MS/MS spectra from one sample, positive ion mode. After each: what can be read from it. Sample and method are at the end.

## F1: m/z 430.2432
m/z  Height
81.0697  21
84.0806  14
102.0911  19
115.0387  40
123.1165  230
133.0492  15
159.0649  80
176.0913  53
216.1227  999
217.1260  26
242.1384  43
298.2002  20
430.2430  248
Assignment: Ion formula C21H36NO8+; adduct and structure open. Likely class: Carboxylic acids and derivatives. Confidence 0.99. Elutes at 60 s. CE 30.
Peak assignments: m/z 123.1165 C9H15+; m/z 159.0649 C7H11O4+; m/z 176.0913 C7H14NO4+; m/z 216.1227 C10H18NO4+; m/z 242.1384 C12H20NO4+; m/z 430.2430 C21H36NO8+ precursor

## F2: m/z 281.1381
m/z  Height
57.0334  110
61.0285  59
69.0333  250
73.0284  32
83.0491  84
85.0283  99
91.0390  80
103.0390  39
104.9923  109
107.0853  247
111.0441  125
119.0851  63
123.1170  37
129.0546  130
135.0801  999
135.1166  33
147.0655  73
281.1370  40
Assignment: Ion formula C15H21O5+; adduct and structure open. Confidence 1.00. Elutes at 59 s. CE 30.
Peak assignments: m/z 57.0334 C3H5O+; m/z 61.0285 C2H5O2+; m/z 69.0333 C4H5O+; m/z 83.0491 C5H7O+; m/z 85.0283 C4H5O2+; m/z 91.0390 C3H7O3+; m/z 107.0853 C8H11+; m/z 111.0441 C6H7O2+; m/z 119.0851 C9H11+; m/z 129.0546 C6H9O3+; m/z 135.0801 C9H11O+; m/z 147.0655 C6H11O4+; m/z 281.1370 C15H21O5+ precursor
Chance of each structure for C15H22O6 [M+H-H2O]+: Cc1ccc(C2OC(CO)C(O)C(C(O)CO)O2)cc1C: 0.27; Cc1ccc(C2OCC(O)C(C(O)C(O)CO)O2)cc1C: 0.09; Cc1ccc(C2OCC(O)C(C(O)C(O)CO)O2)c(C)c1: 0.07; something else: 0.57

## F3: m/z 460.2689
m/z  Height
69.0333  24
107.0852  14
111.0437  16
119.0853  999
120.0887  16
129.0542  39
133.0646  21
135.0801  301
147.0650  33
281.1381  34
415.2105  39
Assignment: Level 4: C26H38NO6+. Elutes at 59 s. CE 30.
Peak assignments: m/z 119.0853 C9H11+; m/z 135.0801 C9H11O+

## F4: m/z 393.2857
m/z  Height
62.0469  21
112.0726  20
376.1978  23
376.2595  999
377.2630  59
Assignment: Ion formula probably C21H37N4O3+. Confidence 0.69. Elutes at 58 s. CE 30.
Peak assignments: m/z 376.2595 C21H34N3O3+ (NH3 lost)

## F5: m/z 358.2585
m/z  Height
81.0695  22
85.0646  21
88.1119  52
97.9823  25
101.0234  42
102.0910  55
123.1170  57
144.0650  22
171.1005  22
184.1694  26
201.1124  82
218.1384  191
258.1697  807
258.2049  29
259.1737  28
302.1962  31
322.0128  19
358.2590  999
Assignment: Likely formula C19H35NO5 ([M+H]+, ion C19H36NO5+). Likely class: Fatty Acyls. Confidence 0.94. Elutes at 59 s. CE 30.
Peak assignments: m/z 88.1119 C5H14N+; m/z 101.0234 C4H5O3+; m/z 102.0910 C5H12NO+; m/z 123.1170 C9H15+; m/z 201.1124 C10H17O4+; m/z 218.1384 C10H20NO4+; m/z 258.1697 C13H24NO4+; m/z 358.2590 C19H36NO5+ precursor
Chance of each structure for C19H35NO5 [M+H]+: CCC(CC)(C(=O)OC)C(=O)OCCN1C(C)(C)CC(O)CC1(C)C: 0.16; CCCCOC(=O)CCC(=O)OCCN1C(C)(C)CC(O)CC1(C)C (in silico): 0.13; something else: 0.71

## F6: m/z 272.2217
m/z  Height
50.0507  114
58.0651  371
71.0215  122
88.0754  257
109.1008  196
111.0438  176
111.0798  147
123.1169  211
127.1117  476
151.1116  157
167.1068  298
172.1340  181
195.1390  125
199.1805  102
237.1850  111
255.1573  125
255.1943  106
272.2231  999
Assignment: Ion formula C15H30NO3+; adduct and structure open. Confidence 1.00. Elutes at 57 s. CE 30.
Peak assignments: m/z 109.1008 C8H13+; m/z 111.0438 C6H7O2+; m/z 111.0798 C7H11O+; m/z 123.1169 C9H15+; m/z 127.1117 C8H15O+; m/z 237.1850 C15H25O2+ (H2O + NH3 lost); m/z 255.1943 C15H27O3+ (NH3 lost); m/z 272.2231 C15H30NO3+ precursor

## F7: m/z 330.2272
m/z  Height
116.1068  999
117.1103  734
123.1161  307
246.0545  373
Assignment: Ion formula C17H32NO5+; adduct and structure open. Confidence 0.95. Elutes at 57 s. CE 30.
Peak assignments: m/z 116.1068 C6H14NO+; m/z 123.1161 C9H15+

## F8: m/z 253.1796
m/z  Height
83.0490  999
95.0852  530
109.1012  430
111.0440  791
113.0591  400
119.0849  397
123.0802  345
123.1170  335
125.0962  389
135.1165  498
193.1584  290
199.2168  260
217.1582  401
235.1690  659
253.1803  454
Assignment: Ion formula C15H25O3+; adduct and structure open. Confidence 1.00. Elutes at 57 s. CE 30.
Peak assignments: m/z 83.0490 C5H7O+; m/z 95.0852 C7H11+; m/z 109.1012 C8H13+; m/z 111.0440 C6H7O2+; m/z 113.0591 C6H9O2+; m/z 119.0849 C9H11+; m/z 123.0802 C8H11O+; m/z 123.1170 C9H15+; m/z 125.0962 C8H13O+; m/z 135.1165 C10H15+; m/z 193.1584 C13H21O+ (C2H4O2 lost); m/z 217.1582 C15H21O+ (2 H2O lost); m/z 235.1690 C15H23O2+ (H2O lost); m/z 253.1803 C15H25O3+ precursor

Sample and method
Species: Caenorhabditis elegans
Mass spectrometer: Thermo Orbitrap ID-X Tribrid
Study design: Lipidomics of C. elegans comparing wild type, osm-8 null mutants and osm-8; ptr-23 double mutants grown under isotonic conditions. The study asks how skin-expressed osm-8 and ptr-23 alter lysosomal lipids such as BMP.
This injection: time: day 1 adult; method: positive mode lipidomics, C18; material: whole worms (day 1 adults); genotype: wild type; medium: NGM plates with OP50, 51 mM NaCl
Dataset: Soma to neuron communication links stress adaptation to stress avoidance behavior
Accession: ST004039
